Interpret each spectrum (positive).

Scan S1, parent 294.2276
mz 87.0442 | I 92 | ion C4H7O2+
mz 89.0597 | I 4 | ion C4H9O2+
mz 95.0857 | I 6 | ion C7H11+
mz 97.1013 | I 6 | ion C7H13+
mz 109.1011 | I 4 | ion C8H13+
mz 115.0390 | I 7 | ion C5H7O3+
mz 115.1119 | I 100 | ion C7H15O+
mz 115.9644 | I 4
mz 117.0911 | I 33 | ion C6H13O2+
mz 135.0820 | I 4
mz 173.1537 | I 88 | ion C10H21O2+
mz 185.0960 | I 4
mz 196.9546 | I 4
mz 217.1235 | I 6
mz 220.1050 | I 4
mz 221.1183 | I 5
mz 231.1384 | I 4
mz 234.1583 | I 4
mz 249.2061 | I 14 | ion C13H29O4+
mz 277.1421 | I 4
mz 277.1747 | I 4
mz 277.2009 | I 16 | ion C14H29O5+
Identity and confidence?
C14H32NO5+; most likely C14H28O5 as [M+NH4]+. No structure assigned. (p = 0.96). Elutes at 590 s.
Structure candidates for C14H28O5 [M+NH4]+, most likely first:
  2-[2-(2-butoxypropoxy)propoxy]propyl formate, CCCCOC(C)COC(C)COC(C)COC=O, p=0.09
  CCCCOCC(C)OCC(C)OCC(C)OC=O (in silico), p=0.07
  CCCCOCCCOCCCOCCCOC=O (in silico), p=0.03
  2-[2-(2-butan-2-yloxypropoxy)propoxy]propyl formate, CCC(C)OC(C)COC(C)COC(C)COC=O, p=0.03
  none of these, p=0.78

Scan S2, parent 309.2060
mz 83.0857 | I 15 | ion C6H11+
mz 87.0442 | I 11 | ion C4H7O2+
mz 115.0390 | I 100 | ion C5H7O3+
mz 119.0856 | I 15 | ion C9H11+
mz 123.0440 | I 13 | ion C7H7O2+
mz 133.1012 | I 33 | ion C10H13+
mz 137.0598 | I 40 | ion C8H9O2+
mz 147.1169 | I 18 | ion C11H15+
mz 151.1119 | I 16 | ion C10H15O+
mz 153.0547 | I 16 | ion C8H9O3+
mz 165.0548 | I 44 | ion C9H9O3+
mz 175.1118 | I 27 | ion C12H15O+
mz 179.1068 | I 33 | ion C11H15O2+
mz 193.1224 | I 95 | ion C12H17O2+
mz 197.0809 | I 18 | ion C10H13O4+
mz 221.1174 | I 52 | ion C13H17O3+
mz 225.1488 | I 11 | ion C13H21O3+
mz 239.1278 | I 13 | ion C13H19O4+
mz 249.1851 | I 23 | ion C16H25O2+
mz 253.1434 | I 25 | ion C14H21O4+
mz 277.1798 | I 13 | ion C17H25O3+
mz 281.2110 | I 59 | ion C17H29O3+
Best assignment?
Composition C18H29O4+; not identified further. (p = 1.00). Elutes at 591 s.

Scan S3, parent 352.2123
mz 81.0700 | I 22 | ion C6H9+
mz 95.0857 | I 23 | ion C7H11+
mz 109.1012 | I 15 | ion C8H13+
mz 211.1478 | I 12 | ion C16H19+
mz 213.1636 | I 14 | ion C16H21+
mz 229.1588 | I 22 | ion C16H21O+
mz 231.1745 | I 41 | ion C16H23O+
mz 239.1429 | I 17 | ion C17H19O+
mz 243.1744 | I 29 | ion C17H23O+
mz 257.1537 | I 77 | ion C17H21O2+
mz 259.1690 | I 16 | ion C17H23O2+
mz 261.1847 | I 15 | ion C17H25O2+
mz 271.1696 | I 28 | ion C18H23O2+
mz 273.1853 | I 14 | ion C18H25O2+
mz 275.1642 | I 78 | ion C17H23O3+
mz 285.1483 | I 100 | ion C18H21O3+
mz 289.1796 | I 12 | ion C18H25O3+
mz 303.1589 | I 90 | ion C18H23O4+
mz 317.1745 | I 29 | ion C19H25O4+
mz 335.1853 | I 26 | ion C19H27O5+
mz 335.2938 | I 22
mz 352.2130 | I 21 | ion C19H30NO5+ precursor
Best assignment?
C19H30NO5+; most likely C19H26O5 as [M+NH4]+. No structure assigned. (p = 0.99). Elutes at 592 s.

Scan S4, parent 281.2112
mz 81.0702 | I 16 | ion C6H9+
mz 87.0442 | I 16 | ion C4H7O2+
mz 95.0856 | I 24 | ion C7H11+
mz 109.1011 | I 16 | ion C8H13+
mz 115.0391 | I 100 | ion C5H7O3+
mz 119.0857 | I 25 | ion C9H11+
mz 121.1011 | I 16 | ion C9H13+
mz 133.0649 | I 31 | ion C9H9O+
mz 133.1009 | I 23 | ion C10H13+
mz 137.0962 | I 15 | ion C9H13O+
mz 147.1170 | I 24 | ion C11H15+
mz 151.1117 | I 17 | ion C10H15O+
mz 161.0962 | I 15
mz 165.1277 | I 13 | ion C11H17O+
mz 175.1122 | I 19
mz 179.1066 | I 28 | ion C11H15O2+
mz 189.0902 | I 13
mz 193.1223 | I 51 | ion C12H17O2+
mz 207.1376 | I 14 | ion C13H19O2+
mz 249.1489 | I 17
mz 263.1059 | I 41
mz 281.2116 | I 44 | ion C17H29O3+ precursor
What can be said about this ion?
Composition C17H29O3+; not identified further. (p = 0.96). Elutes at 592 s.

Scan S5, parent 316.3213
mz 85.1013 | I 2 | ion C6H13+
mz 88.0758 | I 11
mz 106.0864 | I 20
mz 161.0963 | I 3
mz 169.1049 | I 2
mz 215.1102 | I 1
mz 243.1024 | I 1
mz 298.3090 | I 1
mz 316.3211 | I 100 | ion C19H42NO2+ precursor
Which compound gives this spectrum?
Composition C19H42NO2+; not identified further. (p = 1.00). Elutes at 593 s.

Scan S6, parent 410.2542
mz 121.1015 | I 10 | ion C9H13+
mz 133.1010 | I 6 | ion C10H13+
mz 157.1015 | I 7 | ion C12H13+
mz 159.1169 | I 18 | ion C12H15+
mz 161.1324 | I 10 | ion C12H17+
mz 187.1116 | I 6 | ion C13H15O+
mz 199.1483 | I 7 | ion C15H19+
mz 201.1272 | I 16 | ion C14H17O+
mz 205.1226 | I 8 | ion C13H17O2+
mz 229.1230 | I 19
mz 235.1699 | I 20 | ion C15H23O2+
mz 247.1329 | I 21 | ion C15H19O3+
mz 273.1848 | I 23 | ion C18H25O2+
mz 283.1694 | I 8 | ion C19H23O2+
mz 287.1632 | I 8
mz 301.1795 | I 8 | ion C19H25O3+
mz 315.1963 | I 9 | ion C20H27O3+
mz 329.1751 | I 6 | ion C20H25O4+
mz 333.2066 | I 7 | ion C20H29O4+
mz 343.1906 | I 18 | ion C21H27O4+
mz 361.2014 | I 100 | ion C21H29O5+
mz 375.2181 | I 16 | ion C22H31O5+
Annotation?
C22H36NO6+; most likely C22H32O6 as [M+NH4]+. No structure assigned. (p = 0.99). Elutes at 599 s.

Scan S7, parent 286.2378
mz 81.0703 | I 7 | ion C6H9+
mz 83.0858 | I 4 | ion C6H11+
mz 95.0856 | I 16 | ion C7H11+
mz 97.1016 | I 5 | ion C7H13+
mz 99.0805 | I 6 | ion C6H11O+
mz 107.0856 | I 8 | ion C8H11+
mz 109.1014 | I 17 | ion C8H13+
mz 121.1012 | I 6 | ion C9H13+
mz 135.1169 | I 7 | ion C10H15+
mz 183.1162 | I 25
mz 184.1207 | I 59
mz 191.1797 | I 9 | ion C14H23+
mz 198.1355 | I 4
mz 208.2058 | I 16 | ion C14H26N+
mz 226.1311 | I 6
mz 244.1771 | I 5
mz 251.2002 | I 6 | ion C16H27O2+
mz 254.2113 | I 100 | ion C15H28NO2+
mz 268.1781 | I 6
mz 269.2053 | I 4
mz 282.0352 | I 4
What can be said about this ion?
Composition C16H32NO3+; not identified further. (p = 0.93). Elutes at 600 s.

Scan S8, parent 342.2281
mz 107.0857 | I 9 | ion C8H11+
mz 149.0963 | I 34 | ion C10H13O+
mz 165.0909 | I 10 | ion C10H13O2+
mz 173.0964 | I 5 | ion C12H13O+
mz 175.1115 | I 5 | ion C12H15O+
mz 187.1481 | I 6 | ion C14H19+
mz 191.1067 | I 20
mz 199.1485 | I 6 | ion C15H19+
mz 201.1638 | I 18 | ion C15H21+
mz 215.1432 | I 9 | ion C15H19O+
mz 219.1015 | I 9
mz 223.1325 | I 7 | ion C13H19O3+
mz 229.1589 | I 51 | ion C16H21O+
mz 231.1747 | I 6 | ion C16H23O+
mz 233.1174 | I 6
mz 247.1693 | I 32 | ion C16H23O2+
mz 257.1539 | I 20 | ion C17H21O2+
mz 275.1642 | I 79 | ion C17H23O3+
mz 279.1955 | I 100 | ion C17H27O3+
mz 293.1745 | I 60 | ion C17H25O4+
mz 311.1851 | I 27 | ion C17H27O5+
mz 325.2010 | I 45 | ion C18H29O5+
What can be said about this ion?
C18H32NO5+; most likely C18H28O5 as [M+NH4]+. No structure assigned. (p = 0.99). Elutes at 600 s.

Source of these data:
Source given for the study: environmental samples
Acquired on: Q Exactive
Sample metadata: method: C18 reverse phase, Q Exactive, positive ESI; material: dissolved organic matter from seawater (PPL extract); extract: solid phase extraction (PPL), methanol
Dataset: Lab ETNP 2017 and 2018
